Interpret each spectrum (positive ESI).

{"title": "F1", "precursorMz": 132.1017, "chargeState": "1+", "energy": 35, "msms": [[86.0963,1.00,"C5H12N+"],[132.1019,0.35,"precursor"]]}
Annotation: Likely formula C6H13NO2 ([M+H]+, ion C6H14NO2+). (p = 0.91). Observed at 25.6 min.
Ranked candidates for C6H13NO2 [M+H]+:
Isoleucine, CCC(C)C(N)C(=O)O, p=0.15
Leucine, CC(C)CC(N)C(=O)O, p=0.06
something else, p=0.79

{"title": "F2", "precursorMz": 282.1540, "chargeState": "1+", "energy": 35, "msms": [[163.0604,0.03],[193.0321,0.05],[229.1070,1.00,"C11H17O5+"],[247.1178,0.12,"C11H19O6+"],[265.1281,0.03]]}
Annotation: Ion formula C11H24NO7+; adduct and structure open. (p = 0.99). Observed at 26.6 min.

{"title": "F3", "precursorMz": 258.1096, "chargeState": "1+", "energy": 35, "msms": [[104.1069,1.00,"C5H14NO+"],[184.0728,0.03],[199.0364,0.02],[240.0996,0.03],[258.1101,0.22,"precursor"]]}
Annotation: Ion formula C8H21NO6P+; adduct and structure open. Likely class: Glycerophospholipids. (p = 0.99). Observed at 12.2 min.

{"title": "F4", "precursorMz": 249.2057, "chargeState": "1+", "energy": 35, "msms": [[115.1119,0.03],[173.1537,1.00,"C10H21O2+"],[175.1328,0.05,"C9H19O3+"],[231.1959,0.03]]}
Annotation: Likely formula C13H28O4 ([M+H]+, ion C13H29O4+). (p = 0.97). Observed at 5.5 min.

{"title": "F5", "precursorMz": 543.1322, "chargeState": "1+", "energy": 35, "msms": [[363.0693,0.32,"C15H16NaO9+"],[381.0799,1.00,"C15H18NaO10+"]]}
Annotation: Likely formula C21H28O15 ([M+Na]+, ion C21H28NaO15+). (p = 0.97). Observed at 13.6 min.

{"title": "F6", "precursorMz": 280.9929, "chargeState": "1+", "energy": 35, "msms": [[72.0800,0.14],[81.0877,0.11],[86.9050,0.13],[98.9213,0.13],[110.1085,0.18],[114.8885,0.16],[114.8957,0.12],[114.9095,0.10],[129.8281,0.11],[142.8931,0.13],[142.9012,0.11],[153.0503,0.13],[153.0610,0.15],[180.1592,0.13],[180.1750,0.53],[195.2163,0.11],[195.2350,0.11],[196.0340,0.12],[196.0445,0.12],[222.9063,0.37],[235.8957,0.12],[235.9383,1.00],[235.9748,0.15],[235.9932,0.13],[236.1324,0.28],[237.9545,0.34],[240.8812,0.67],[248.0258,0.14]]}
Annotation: Unassigned. Observed at 9.9 min.

{"title": "F7", "precursorMz": 241.1542, "chargeState": "1+", "energy": 35, "msms": [[84.0808,0.02],[128.1072,0.03],[144.1020,0.09,"C7H14NO2+"],[158.0813,0.02],[168.1021,0.04],[196.0969,1.00,"C10H14NO3+"],[213.1599,0.04],[223.1079,0.03],[241.1549,0.09,"precursor"]]}
Annotation: Ion formula C12H21N2O3+; adduct and structure open. (p = 0.95). Observed at 25.1 min.

{"title": "F8", "precursorMz": 271.0596, "chargeState": "1+", "energy": 35, "msms": [[70.0236,0.04],[92.1041,0.04],[97.1320,0.04],[117.9345,0.07],[128.9373,0.04],[128.9395,0.07],[128.9509,0.06],[138.0499,0.05],[140.1015,0.05],[140.1062,0.03],[147.0806,0.10],[153.0183,0.26,"C7H5O4+"],[171.0595,0.04],[172.9634,0.05],[203.0340,1.00,"C11H7O4+"],[213.9660,0.04],[213.9781,0.05],[229.0491,0.11,"C13H9O4+"],[271.0603,0.29,"precursor"]]}
Annotation: Ion formula C15H11O5+; adduct and structure open. (p = 0.91). Observed at 7.3 min.

{"title": "F9", "precursorMz": 204.0865, "chargeState": "1+", "energy": 35, "msms": [[54.0103,0.10],[66.8960,0.09],[67.0729,0.08],[67.0777,0.09],[69.9299,0.09],[69.9344,0.09],[75.0260,0.07],[88.9749,0.08],[90.9062,0.08],[98.1063,0.09],[104.1313,0.09],[129.0530,0.08],[145.0424,0.07],[145.0496,0.48,"C6H9O4+"],[147.1909,0.09],[154.8792,0.10],[156.0656,0.24,"C7H10NO3+"],[157.1746,0.19],[159.9906,0.08],[161.1214,0.07],[164.0394,0.09],[164.0480,0.10],[164.0692,0.11],[164.0895,0.08],[164.1025,0.10],[164.1147,0.07],[168.0656,1.00,"C8H10NO3+"],[177.1071,0.08],[185.1719,0.10],[185.1926,0.11],[186.0764,0.58,"C8H12NO4+"],[195.0605,0.07]]}
Annotation: Ion formula C8H14NO5+; adduct and structure open. (p = 0.95). Observed at 17.3 min.

{"title": "F10", "precursorMz": 132.1017, "chargeState": "1+", "energy": 35, "msms": [[86.0963,1.00,"C5H12N+"],[132.1019,0.30,"precursor"]]}
Annotation: Likely formula C6H13NO2 ([M+H]+, ion C6H14NO2+). (p = 0.94). Observed at 24.8 min.
Ranked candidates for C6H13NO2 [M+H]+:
Isoleucine, CCC(C)C(N)C(=O)O, p=0.15
Leucine, CC(C)CC(N)C(=O)O, p=0.06
something else, p=0.79

{"title": "F11", "precursorMz": 150.0581, "chargeState": "1+", "energy": 35, "msms": [[104.0527,0.23,"C4H10NS+"],[133.0317,1.00,"C5H9O2S+"]]}
Annotation: Methionine, CSCCC(N)C(=O)O; C5H11NO2S, [M+H]+. No standard was run. (p = 1.00). Observed at 15.1 min.
Ranked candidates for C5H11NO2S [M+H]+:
Methionine, CSCCC(N)C(=O)O, p=1.00
something else, p=0.00

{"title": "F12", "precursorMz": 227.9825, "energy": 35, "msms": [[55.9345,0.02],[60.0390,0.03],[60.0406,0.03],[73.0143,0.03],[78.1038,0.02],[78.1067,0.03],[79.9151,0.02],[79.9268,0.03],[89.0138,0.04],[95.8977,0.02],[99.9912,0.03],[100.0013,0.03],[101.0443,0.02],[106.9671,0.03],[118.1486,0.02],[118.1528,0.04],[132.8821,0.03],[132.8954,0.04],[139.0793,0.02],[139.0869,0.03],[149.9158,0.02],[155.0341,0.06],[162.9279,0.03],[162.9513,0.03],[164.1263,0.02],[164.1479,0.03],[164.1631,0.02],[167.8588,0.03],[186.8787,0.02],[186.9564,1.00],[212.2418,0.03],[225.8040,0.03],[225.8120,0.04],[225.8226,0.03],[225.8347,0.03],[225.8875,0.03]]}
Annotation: No confident match or formula. Observed at 5.8 min.

{"title": "F13", "precursorMz": 320.1335, "chargeState": "1+", "energy": 35, "msms": [[114.8833,0.02],[140.0708,0.15,"C7H10NO2+"],[147.1717,0.04],[158.0813,1.00,"C7H12NO3+"],[182.0812,0.06,"C9H12NO3+"],[194.8528,0.02],[200.0918,0.44,"C9H14NO4+"],[224.0919,0.16,"C11H14NO4+"],[228.1309,0.03],[258.8772,0.02],[261.0186,0.16],[266.1024,0.13,"C13H16NO5+"],[284.1128,0.07,"C13H18NO6+"],[289.1781,0.03],[302.1235,0.30,"C13H20NO7+"],[303.9752,0.02],[304.0960,0.02]]}
Annotation: Tentative composition C13H22NO8+. (p = 0.79). Observed at 29.1 min.

{"title": "F14", "precursorMz": 204.0864, "chargeState": "1+", "energy": 35, "msms": [[64.9899,0.05],[67.9079,0.05],[67.9103,0.07],[71.0341,0.06],[74.0171,0.05],[74.0213,0.05],[74.0256,0.05],[76.0413,0.05],[81.9568,0.05],[81.9633,0.07],[109.9445,0.05],[109.9495,0.07],[114.0553,0.13,"C5H8NO2+"],[122.9263,0.07],[122.9311,0.07],[124.9338,0.07],[131.8501,0.05],[136.0045,0.06],[138.0551,0.12,"C7H8NO2+"],[144.0653,0.16,"C6H10NO3+"],[145.0497,0.48,"C6H9O4+"],[151.9271,0.05],[154.1846,0.06],[154.1924,0.07],[156.0657,0.30,"C7H10NO3+"],[158.0764,0.05],[158.0814,0.22,"C7H12NO3+"],[168.0657,1.00,"C8H10NO3+"],[168.0877,0.07],[172.2203,0.10],[186.0761,0.51,"C8H12NO4+"],[189.9682,0.07],[190.0274,0.05],[190.0784,0.06],[193.8062,0.06],[193.8270,0.09]]}
Annotation: Ion formula C8H14NO5+; adduct and structure open. (p = 0.99). Observed at 16.4 min.

{"title": "F15", "precursorMz": 249.2057, "chargeState": "1+", "energy": 35, "msms": [[115.1119,0.02],[173.1537,1.00,"C10H21O2+"],[175.1330,0.07,"C9H19O3+"],[231.1956,0.03]]}
Annotation: Likely formula C13H28O4 ([M+H]+, ion C13H29O4+). (p = 0.97). Observed at 6.5 min.

{"title": "F16", "precursorMz": 360.1491, "chargeState": "1+", "energy": 35, "msms": [[92.0817,0.05],[107.0575,0.04],[134.0389,0.05],[134.0507,0.05],[134.0620,0.07],[134.0676,0.05],[152.8300,0.05],[194.0245,0.07],[200.0841,0.06],[200.1053,0.04],[200.1224,0.06],[200.1613,0.06],[264.2731,0.06],[289.0917,0.26,"C12H17O8+"],[297.0802,0.06],[297.1487,0.04],[301.6922,0.06],[306.9764,0.06],[307.1031,0.10,"C12H19O9+"],[324.9394,0.05],[325.0306,0.05],[325.1132,1.00,"C12H21O10+"]]}
Annotation: Ion formula C12H26NO11+; adduct and structure open. (p = 0.90). Observed at 17.2 min.

{"title": "F17", "precursorMz": 145.0492, "chargeState": "1+", "energy": 35, "msms": [[72.0644,0.02],[91.1046,0.02],[93.9985,0.03],[99.0440,0.33,"C5H7O2+"],[124.9598,0.02],[127.0389,1.00,"C6H7O3+"]]}
Annotation: Ion formula C6H9O4+; adduct and structure open. (p = 0.99). Observed at 21.6 min.

{"title": "F18", "precursorMz": 145.0494, "chargeState": "1+", "energy": 35, "msms": [[76.0936,0.02],[76.8897,0.02],[80.9890,0.02],[80.9920,0.03],[80.9938,0.02],[82.9220,0.03],[99.0440,0.27,"C5H7O2+"],[111.9367,0.04],[127.0389,1.00,"C6H7O3+"]]}
Annotation: Ion formula C6H9O4+; adduct and structure open. (p = 1.00). Observed at 18.0 min.

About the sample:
Listed for the study as a whole: Petroselinum crispum, blank sample
Instrument: LTQ-FT (Thermo Fisher Scientific)
Sample metadata: cultivar: Paramount; treatment: greenhouse grown; tissue: shoot
Dataset: LC-MS analysis of parsley
